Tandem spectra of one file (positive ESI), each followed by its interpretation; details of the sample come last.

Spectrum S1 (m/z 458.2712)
72.044,7.0 [C3H6NO+]
81.070,15.4 [C6H9+]
90.055,100.0 [C3H8NO2+]
91.054,9.9 [C7H7+]
93.070,12.9 [C7H9+]
95.085,14.5 [C7H11+]
105.070,7.6 [C8H9+]
107.085,17.2 [C8H11+]
109.101,11.2 [C8H13+]
111.079,5.0 [C7H11O+]
120.081,5.4 [C8H10N+]
121.101,30.8 [C9H13+]
131.085,5.2 [C10H11+]
133.100,10.0 [C10H13+]
135.116,16.9 [C10H15+]
145.101,5.5 [C11H13+]
147.116,12.4 [C11H15+]
149.131,5.3
156.076,4.8
161.132,7.9 [C12H17+]
227.179,5.8 [C17H23+]
245.189,7.6 [C17H25O+]
263.200,38.2 [C17H27O2+]
264.205,5.2
279.231,6.9 [C18H31O2+]
305.211,7.8 [C19H29O3+]
323.221,7.9 [C19H31O4+]
350.267,17.8 [C21H36NO3+]
368.279,47.9 [C21H38NO4+ loss of C2H2O4]
369.281,9.2
394.259,5.9
412.269,22.3 [C22H38NO6+ loss of CH2O2]
413.275,5.4
422.255,5.6
440.263,14.8 [C23H38NO7+ loss of H2O]
458.275,92.7 [C23H40NO8+ (precursor)]
Ion C23H40NO8+, likely [M+H]+ of C23H39NO8; structure open. Observed at 541 s.

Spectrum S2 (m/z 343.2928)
70.065,5.4 [C4H8N+]
86.096,4.3 [C5H12N+]
95.085,3.7
116.071,15.5 [C5H10NO2+]
183.173,4.8 [C12H23O+]
222.067,7.5
240.077,6.6
240.232,100.0 [C15H30NO+]
241.235,12.6
268.072,6.2
326.234,9.1
335.150,9.1
343.295,4.7 [C19H39N2O3+ (precursor)]
Ion formula C19H39N2O3+; adduct and structure open. Class: Carboxylic acids and derivatives. Observed at 543 s.

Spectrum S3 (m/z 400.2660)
67.053,4.3 [C5H7+]
72.044,6.5 [C3H6NO+]
79.054,5.6 [C6H7+]
81.069,21.1 [C6H9+]
83.085,4.8 [C6H11+]
90.054,68.1 [C3H8NO2+]
91.055,13.4 [C7H7+]
93.069,8.6 [C7H9+]
95.085,30.4 [C7H11+]
105.069,4.9
107.085,5.9 [C8H11+]
109.101,14.8 [C8H13+]
119.049,100.0 [C8H7O+]
121.100,9.6 [C9H13+]
123.116,4.3 [C9H15+]
129.054,4.1 [C6H9O3+]
133.101,4.3 [C10H13+]
135.116,8.1 [C10H15+]
137.060,3.6
147.065,5.5 [C6H11O4+]
147.117,5.9 [C11H15+]
247.204,3.6
265.106,6.8
265.215,8.1 [C17H29O2+]
283.118,5.8
336.253,18.5 [C20H34NO3+ loss of CH2O2 + H2O]
337.256,3.4
354.263,34.1 [C20H36NO4+ loss of CH2O2]
355.266,7.3
382.257,7.3 [C21H36NO5+ loss of H2O]
400.269,56.0 [C21H38NO6+ (precursor)]
Ion C21H38NO6+, likely [M+H]+ of C21H37NO6; structure open. Observed at 551 s.

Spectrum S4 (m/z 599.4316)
99.079,5.1
115.074,5.7 [C6H11O2+]
117.090,100.0 [C6H13O2+]
118.095,5.0
175.132,60.9 [C9H19O3+]
176.136,7.9
233.174,38.0 [C12H25O4+]
291.216,14.3 [C15H31O5+]
349.256,4.8
599.432,10.5 [C30H63O11+ (precursor)]
PPG (10), CC(O)COC(C)COC(C)COC(C)COC(C)COC(C)COC(C)COC(C)COC(C)COC(C)CO or a close isomer (C30H62O11, [M+H]+). Class: Organooxygen compounds. Observed at 558 s.
Candidates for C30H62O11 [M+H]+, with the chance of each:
- PPG (10), CC(O)COC(C)COC(C)COC(C)COC(C)COC(C)COC(C)COC(C)COC(C)COC(C)CO: 0.50
- CC(O)COC(C)COC(C)COC(C)COC(C)COCC(C)OCC(C)OCC(C)OCC(C)OCC(C)O: 0.09
- none of these: 0.41

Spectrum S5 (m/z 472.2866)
72.044,8.9 [C3H6NO+]
79.054,5.2 [C6H7+]
81.069,19.2 [C6H9+]
85.064,7.3 [C5H9O+]
87.044,10.8 [C4H7O2+]
90.055,86.4 [C3H8NO2+]
91.055,9.4 [C7H7+]
93.069,12.0 [C7H9+]
95.085,23.1 [C7H11+]
104.070,8.1 [C4H10NO2+]
105.069,7.3 [C8H9+]
107.085,9.9 [C8H11+]
109.100,17.4 [C8H13+]
111.080,7.1 [C7H11O+]
119.085,5.5 [C9H11+]
121.101,16.0 [C9H13+]
123.116,5.1 [C9H15+]
131.085,5.3 [C10H11+]
133.101,8.6 [C10H13+]
135.116,11.0 [C10H15+]
145.100,6.3 [C11H13+]
147.116,6.5 [C11H15+]
149.131,5.8
159.115,4.3
259.206,4.2 [C18H27O+]
261.220,6.5 [C18H29O+]
287.201,9.6
337.237,11.9 [C20H33O4+]
350.269,20.0 [C21H36NO3+]
382.294,100.0 [C22H40NO4+ loss of C2H2O4]
383.298,25.5
408.272,5.6
422.253,7.6 [C23H36NO6+ loss of CH6O2]
454.279,17.8 [C24H40NO7+ loss of H2O]
455.281,5.3
472.289,77.6 [C24H42NO8+ (precursor)]
Ion formula C24H42NO8+; adduct and structure open. Class: Carboxylic acids and derivatives. Observed at 559 s.

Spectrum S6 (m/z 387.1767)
93.070,5.5 [C7H9+]
105.069,100.0 [C8H9+]
106.049,4.1
106.073,8.2
119.048,11.1 [C8H7O+]
121.064,10.1 [C8H9O+]
Ion C22H27O6+, likely [M+H]+ of C22H26O6; structure open. Observed at 561 s.
Candidates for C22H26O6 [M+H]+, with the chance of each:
- Cc1ccc(C2OC3COC(c4ccc(C)cc4)OC3C(C(O)CO)O2)cc1: 0.51
- Cc1ccc(C2OCC(C3OC(c4ccc(C)cc4)OC3C(O)CO)O2)cc1: 0.05
- Cc1ccc(C2OCC(C(O)C(O)C3COC(c4ccc(C)cc4)O3)O2)cc1: 0.04
- none of these: 0.40

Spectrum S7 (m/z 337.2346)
67.054,9.8 [C5H7+]
79.054,30.4 [C6H7+]
81.070,41.1 [C6H9+]
91.054,19.7 [C7H7+]
93.070,28.2 [C7H9+]
95.085,37.7 [C7H11+]
97.064,13.0 [C6H9O+]
105.069,11.2 [C8H9+]
107.085,17.7 [C8H11+]
109.101,14.0 [C8H13+]
111.044,8.0 [C6H7O2+]
111.080,26.7 [C7H11O+]
117.069,10.4 [C9H9+]
119.085,11.7 [C9H11+]
121.101,18.7 [C9H13+]
125.096,18.4 [C8H13O+]
131.085,11.4 [C10H11+]
133.101,9.2 [C10H13+]
135.081,6.3 [C9H11O+]
135.116,15.8 [C10H15+]
137.096,7.3 [C9H13O+]
145.102,7.2 [C11H13+]
147.116,6.5 [C11H15+]
149.132,6.3 [C11H17+]
163.112,6.1 [C11H15O+]
227.166,7.4
259.206,8.1 [C18H27O+ loss of C2H6O3]
263.201,22.7
277.215,9.9 [C18H29O2+ loss of C2H4O2]
287.201,21.3
291.233,7.6
305.211,10.1
309.243,9.0
319.227,41.6 [C20H31O3+ loss of H2O]
320.230,7.0
337.238,100.0 [C20H33O4+ (precursor)]
Ion formula C20H33O4+; adduct and structure open. Observed at 622 s.

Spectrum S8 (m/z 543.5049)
118.086,4.5 [C5H12NO2+]
226.253,100.0 [C15H32N+]
227.256,14.9
272.223,5.1
272.259,93.2 [C16H34NO2+]
273.262,14.9
Ion formula C32H67N2O4+; adduct and structure open. Observed at 632 s.

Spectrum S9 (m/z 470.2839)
69.069,3.5
75.044,6.7 [C3H7O2+]
83.085,13.0 [C6H11+]
97.101,13.0 [C7H13+]
98.984,4.9 [H4O4P+]
111.116,4.2 [C8H15+]
216.065,3.6
226.252,12.2 [C15H32N+]
272.260,7.5
329.269,100.0 [C19H37O4+]
330.272,22.3
470.288,17.4 [C21H45NO8P+ (precursor)]
Ion formula C21H45NO8P+; adduct and structure open. Class: Glycerophospholipids. Observed at 633 s.

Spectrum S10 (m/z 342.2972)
74.060,5.4 [C3H8NO+]
81.069,4.4 [C6H9+]
95.086,4.6 [C7H11+]
282.279,100.0 [C18H36NO+ loss of C2H4O2]
283.282,18.0
342.300,74.8 [C20H40NO3+ (precursor)]
Ion formula C20H40NO3+; adduct and structure open. Observed at 655 s.
Candidates, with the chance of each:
- CCCCCCCCCCCCCCCC(=O)C(CO)NC(C)=O as [M+H]+ (in silico): 0.16
- [(2S,3S,4R)-2-amino-3,4-dihydroxyoctadecyl] acetate, CCCCCCCCCCCCCCC(O)C(O)C(N)COC(C)=O as [M+H-H2O]+: 0.04
- none of these: 0.80

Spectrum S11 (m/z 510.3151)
75.044,4.3 [C3H7O2+]
81.070,8.6 [C6H9+]
95.086,10.9 [C7H11+]
97.101,4.0
109.101,9.3 [C8H13+]
173.021,5.5 [C3H10O6P+]
216.063,7.1 [C5H15NO6P+]
338.305,4.7 [C21H40NO2+]
369.299,100.0 [C22H41O4+]
370.303,23.9
510.320,27.9 [C24H49NO8P+ (precursor)]
Ion formula C24H49NO8P+; adduct and structure open. Class: Glycerophospholipids. Observed at 690 s.

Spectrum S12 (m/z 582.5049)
95.085,4.3 [C7H11+]
266.284,84.6 [C18H36N+]
267.288,14.3
312.290,100.0 [C19H38NO2+]
313.293,20.7
Ion formula C35H68NO5+; adduct and structure open. Observed at 706 s.

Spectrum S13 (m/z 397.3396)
70.065,78.9 [C4H8N+]
71.068,3.0
83.085,3.1
84.081,3.1
88.075,4.1 [C4H10NO+]
95.085,3.4
100.076,11.2 [C5H10NO+]
112.075,68.6 [C6H10NO+]
113.079,4.6
129.102,31.2 [C6H13N2O+]
130.086,3.4
147.113,8.9 [C6H15N2O2+]
320.295,5.6 [C21H38NO+ loss of C2H7NO2]
337.322,4.6
379.332,100.0 [C23H43N2O2+ loss of H2O]
380.335,24.7
397.343,23.7 [C23H45N2O3+ (precursor)]
Ion C23H45N2O3+, likely [M+H]+ of C23H44N2O3; structure open. Class: Carboxylic acids and derivatives. Observed at 755 s.

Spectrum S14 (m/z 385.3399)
70.065,58.6 [C4H8N+]
100.075,8.2 [C5H10NO+]
112.076,50.7 [C6H10NO+]
113.079,3.4
129.102,21.3 [C6H13N2O+]
147.113,10.4 [C6H15N2O2+]
296.296,3.7
308.294,4.2 [C20H38NO+ loss of C2H7NO2]
367.331,100.0 [C22H43N2O2+ loss of H2O]
368.335,24.0
385.343,31.2 [C22H45N2O3+ (precursor)]
Ion C22H45N2O3+, likely [M+H]+ of C22H44N2O3; structure open. Class: Carboxylic acids and derivatives. Observed at 769 s.

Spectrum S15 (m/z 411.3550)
70.065,98.3 [C4H8N+]
71.068,5.2
81.070,13.4 [C6H9+]
83.086,3.4
84.081,8.5 [C5H10N+]
88.075,3.3
95.085,6.3 [C7H11+]
100.075,6.4 [C5H10NO+]
102.091,18.5 [C5H12NO+]
112.075,86.0 [C6H10NO+]
113.079,4.1
123.117,14.6 [C9H15+]
129.102,29.8 [C6H13N2O+]
130.086,3.3
140.142,3.8
145.049,16.8
147.113,14.1 [C6H15N2O2+]
202.108,32.0
203.110,3.1
283.264,21.0
312.254,31.7 [C18H34NO3+ loss of C6H13N]
312.754,11.4
322.312,4.0
334.311,3.9
340.320,4.7 [C21H42NO2+ loss of C3H5NO]
393.347,100.0 [C24H45N2O2+ loss of H2O]
394.350,25.8
411.358,40.4 [C24H47N2O3+ (precursor)]
Best ion formula, uncertain: C24H47N2O3+. Observed at 790 s.

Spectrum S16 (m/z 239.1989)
81.069,74.7 [C6H9+]
95.085,100.0 [C7H11+]
97.102,23.4 [C7H13+]
109.101,74.9 [C8H13+]
111.117,18.4 [C8H15+]
123.117,22.1 [C9H15+]
137.133,23.5 [C10H17+]
179.180,32.4
193.196,44.0
203.179,23.0 [C15H23+ loss of 2 H2O]
221.189,44.7 [C15H25O+ loss of H2O]
Ion formula C15H27O2+; adduct and structure open. Observed at 819 s.

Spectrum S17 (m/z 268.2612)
69.070,8.3 [C5H9+]
71.086,2.6 [C5H11+]
79.054,4.3 [C6H7+]
81.070,7.9 [C6H9+]
83.085,16.8 [C6H11+]
86.060,4.7 [C4H8NO+]
93.070,6.9 [C7H9+]
95.085,10.2 [C7H11+]
97.065,7.9 [C6H9O+]
97.101,14.3 [C7H13+]
100.075,9.1 [C5H10NO+]
107.085,6.0 [C8H11+]
109.101,5.4 [C8H13+]
111.081,5.6 [C7H11O+]
111.117,5.9 [C8H15+]
114.091,7.9 [C6H12NO+]
121.101,5.8 [C9H13+]
123.116,3.2 [C9H15+]
125.096,3.9 [C8H13O+]
128.107,5.6 [C7H14NO+]
135.117,7.1 [C10H15+]
137.132,2.7 [C10H17+]
139.111,3.5 [C9H15O+]
142.122,4.5 [C8H16NO+]
149.132,5.2
156.138,3.6 [C9H18NO+]
163.148,3.4
170.153,3.6 [C10H20NO+ loss of C7H14]
177.163,2.6
184.169,3.4 [C11H22NO+ loss of C6H12]
212.201,2.5 [C13H26NO+ loss of C4H8]
233.226,20.9 [C17H29+ loss of H2O + NH3]
234.229,3.3
251.237,25.6 [C17H31O+ loss of NH3]
252.240,4.8
268.263,100.0 [C17H34NO+ (precursor)]
Ion formula C17H34NO+; adduct and structure open. Observed at 845 s.

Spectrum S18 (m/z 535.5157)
81.070,3.6
83.085,9.8 [C6H11+]
95.085,5.1 [C7H11+]
97.065,3.7
97.101,10.2 [C7H13+]
100.076,5.2 [C5H10NO+]
109.101,3.4
111.081,3.7
111.117,4.0
114.091,5.5 [C6H12NO+]
121.101,3.8
125.096,3.6
128.107,3.7
135.117,5.1 [C10H15+]
149.133,4.3 [C11H17+]
233.227,8.8
251.237,13.3 [C17H31O+]
268.264,100.0 [C17H34NO+]
269.267,16.7
Ion formula C34H67N2O2+; adduct and structure open. Class: Fatty Acyls. Observed at 848 s.

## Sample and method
Sample origin: Burkholderia
Instrument: impact
Medium: LB
Extract: ethyl acetate
Strain: Burkholderia cenocepacia J2315 hmgA variant
Time: 48 h
Genotype: hmgA variant
Study: Burkholderia trimethoprim LB
